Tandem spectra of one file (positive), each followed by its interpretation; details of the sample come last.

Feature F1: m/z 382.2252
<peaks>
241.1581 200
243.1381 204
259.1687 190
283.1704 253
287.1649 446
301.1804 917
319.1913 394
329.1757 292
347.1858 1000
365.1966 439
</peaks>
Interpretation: Likely formula C20H28O6 ([M+NH4]+, ion C20H32NO6+). It comes off at 4.7 min.
Fragment ions: 365.1966 = C20H29O6+ loss of NH3; 347.1858 = C20H27O5+ loss of H2O + NH3; 329.1757 = C20H25O4+ loss of 2 H2O + NH3; 319.1913 = C19H27O4+ loss of CH5NO2; 301.1804 = C19H25O3+ loss of CH7NO3; 287.1649 = C18H23O3+ loss of C2H9NO3; 283.1704 = C19H23O2+ loss of CH9NO4

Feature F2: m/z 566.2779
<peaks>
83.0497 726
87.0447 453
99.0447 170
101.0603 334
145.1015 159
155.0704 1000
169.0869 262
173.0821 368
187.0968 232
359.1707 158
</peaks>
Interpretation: Likely formula C25H40O13 ([M+NH4]+, ion C25H44NO13+). Likely class: Carboxylic acids and derivatives. It comes off at 4.8 min.
Fragment ions: 359.1707 = C17H27O8+; 187.0968 = C9H15O4+; 173.0821 = C8H13O4+; 169.0869 = C9H13O3+; 155.0704 = C8H11O3+; 145.1015 = C11H13+; 101.0603 = C5H9O2+; 99.0447 = C5H7O2+; 87.0447 = C4H7O2+; 83.0497 = C5H7O+

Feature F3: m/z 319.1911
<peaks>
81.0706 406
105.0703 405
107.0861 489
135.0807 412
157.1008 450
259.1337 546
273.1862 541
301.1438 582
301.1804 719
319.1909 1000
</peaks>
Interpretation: Ion formula C19H27O4+; adduct and structure open. It comes off at 4.8 min.
Fragment ions: 319.1909 = C19H27O4+ precursor; 301.1804 = C19H25O3+ loss of H2O; 273.1862 = C18H25O2+ loss of CH2O2; 259.1337 = C16H19O3+ loss of C3H8O; 135.0807 = C9H11O+; 107.0861 = C8H11+; 105.0703 = C8H9+; 81.0706 = C6H9+

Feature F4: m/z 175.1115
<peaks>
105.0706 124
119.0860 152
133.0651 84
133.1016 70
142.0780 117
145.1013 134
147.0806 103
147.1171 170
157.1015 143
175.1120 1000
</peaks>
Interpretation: Ion formula C12H15O+; adduct and structure open. It comes off at 4.8 min.
Fragment ions: 175.1120 = C12H15O+ precursor; 157.1015 = C12H13+ loss of H2O; 147.1171 = C11H15+ loss of CO; 147.0806 = C10H11O+ loss of C2H4; 145.1013 = C11H13+ loss of CH2O; 142.0780 = C11H10+•; 133.1016 = C10H13+ loss of C2H2O; 133.0651 = C9H9O+ loss of C3H6; 119.0860 = C9H11+ loss of C3H4O; 105.0706 = C8H9+ loss of C4H6O

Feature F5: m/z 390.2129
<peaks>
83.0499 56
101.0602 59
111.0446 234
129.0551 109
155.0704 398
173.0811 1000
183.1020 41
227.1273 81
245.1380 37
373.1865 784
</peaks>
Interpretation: Likely formula C18H28O8 ([M+NH4]+, ion C18H32NO8+). Likely class: Carboxylic acids and derivatives. It comes off at 4.9 min.
Fragment ions: 373.1865 = C18H29O8+ loss of NH3; 183.1020 = C10H15O3+; 173.0811 = C8H13O4+; 155.0704 = C8H11O3+; 129.0551 = C6H9O3+; 111.0446 = C6H7O2+; 101.0602 = C5H9O2+; 83.0499 = C5H7O+
Possible structures for C18H28O8 [M+NH4]+ (probability): O=C1CCCCC(=O)OCCOC(=O)CCCCC(=O)OCCCCO1 (in silico): 0.11; something else: 0.89

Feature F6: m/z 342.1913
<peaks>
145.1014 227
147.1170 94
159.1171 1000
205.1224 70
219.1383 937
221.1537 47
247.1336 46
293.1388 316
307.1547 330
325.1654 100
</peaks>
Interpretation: Likely formula C17H24O6 ([M+NH4]+, ion C17H28NO6+). It comes off at 4.9 min.
Fragment ions: 325.1654 = C17H25O6+ loss of NH3; 307.1547 = C17H23O5+ loss of H2O + NH3; 293.1388 = C16H21O5+ loss of CH7NO; 247.1336 = C15H19O3+ loss of C2H9NO3; 221.1537 = C14H21O2+; 219.1383 = C14H19O2+; 205.1224 = C13H17O2+; 159.1171 = C12H15+; 147.1170 = C11H15+; 145.1014 = C11H13+

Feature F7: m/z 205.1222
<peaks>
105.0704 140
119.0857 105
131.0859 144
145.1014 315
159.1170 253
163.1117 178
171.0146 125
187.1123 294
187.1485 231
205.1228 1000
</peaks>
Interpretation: Ion formula C13H17O2+; adduct and structure open. It comes off at 5.0 min.
Fragment ions: 205.1228 = C13H17O2+ precursor; 187.1123 = C13H15O+ loss of H2O; 163.1117 = C11H15O+ loss of C2H2O; 159.1170 = C12H15+ loss of CH2O2; 145.1014 = C11H13+ loss of C2H4O2; 131.0859 = C10H11+ loss of C3H6O2; 119.0857 = C9H11+ loss of C4H6O2; 105.0704 = C8H9+

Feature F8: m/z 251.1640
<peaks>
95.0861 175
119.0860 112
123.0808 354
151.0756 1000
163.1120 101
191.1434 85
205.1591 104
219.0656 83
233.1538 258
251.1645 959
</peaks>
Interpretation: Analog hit: Helenine | C=C1C(=O)OC2CC3(C)CCCC(C)C3=CC12 | [M+H]+ | delta +18.0106 | +H2O. That gives C15H23O3+. Treat the relationship as a lead only. It comes off at 5.0 min.
Fragment ions: 251.1645 = C15H23O3+ precursor; 233.1538 = C15H21O2+ loss of H2O; 205.1591 = C14H21O+ loss of CH2O2; 191.1434 = C13H19O+ loss of C2H4O2; 163.1120 = C11H15O+ loss of C4H8O2; 151.0756 = C9H11O2+; 123.0808 = C8H11O+; 119.0860 = C9H11+; 95.0861 = C7H11+

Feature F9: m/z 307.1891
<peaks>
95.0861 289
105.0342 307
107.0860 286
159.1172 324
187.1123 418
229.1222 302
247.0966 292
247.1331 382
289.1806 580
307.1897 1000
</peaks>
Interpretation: No annotation. It comes off at 5.0 min.

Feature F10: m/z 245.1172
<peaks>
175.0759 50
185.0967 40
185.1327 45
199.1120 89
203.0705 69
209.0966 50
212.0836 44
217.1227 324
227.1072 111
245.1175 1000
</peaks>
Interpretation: Ion formula C15H17O3+; adduct and structure open. It comes off at 5.0 min.
Fragment ions: 245.1175 = C15H17O3+ precursor; 227.1072 = C15H15O2+ loss of H2O; 217.1227 = C14H17O2+ loss of CO; 212.0836 = C14H12O2+•; 209.0966 = C15H13O+ loss of 2 H2O; 203.0705 = C12H11O3+ loss of C3H6; 199.1120 = C14H15O+ loss of CH2O2; 185.0967 = C13H13O+ loss of C2H4O2; 175.0759 = C11H11O2+ loss of C4H6O

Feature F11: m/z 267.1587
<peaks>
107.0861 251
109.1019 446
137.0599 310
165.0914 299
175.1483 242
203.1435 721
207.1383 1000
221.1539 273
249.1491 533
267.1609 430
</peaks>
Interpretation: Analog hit: parthenolide | C=C1C(=O)OC2C1CCC(C)=CCCC1(C)OC21 | [M+H]+ | delta +18.0106 | +H2O. That gives C15H23O4+. The link is tentative. It comes off at 5.0 min.
Fragment ions: 267.1609 = C15H23O4+ precursor; 249.1491 = C15H21O3+ loss of H2O; 221.1539 = C14H21O2+ loss of CH2O2; 207.1383 = C13H19O2+ loss of C2H4O2; 203.1435 = C14H19O+ loss of CH2O2 + H2O; 175.1483 = C13H19+ loss of C2H4O4; 165.0914 = C10H13O2+; 137.0599 = C8H9O2+; 109.1019 = C8H13+; 107.0861 = C8H11+

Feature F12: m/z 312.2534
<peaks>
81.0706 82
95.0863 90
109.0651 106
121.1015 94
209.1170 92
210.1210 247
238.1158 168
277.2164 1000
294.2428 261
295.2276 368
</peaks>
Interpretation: Ion formula C18H34NO3+; adduct and structure open. It comes off at 5.0 min.
Fragment ions: 295.2276 = C18H31O3+ loss of NH3; 294.2428 = C18H32NO2+ loss of H2O; 277.2164 = C18H29O2+ loss of H2O + NH3; 121.1015 = C9H13+; 109.0651 = C7H9O+; 95.0863 = C7H11+; 81.0706 = C6H9+

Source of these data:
The study covers: Drosophila, Pheidole megacephala, Stachytarpheta cayennensis, Colpomenia sinuosa
Mass spectrometer: Q Exactive
Sample: latitude and longitude as deposited: 21.59 N, 157.96 W; material: seawater dissolved organic matter; method: C18 reverse phase, positive mode, Q Exactive; extract: methanol (100%)
Dataset: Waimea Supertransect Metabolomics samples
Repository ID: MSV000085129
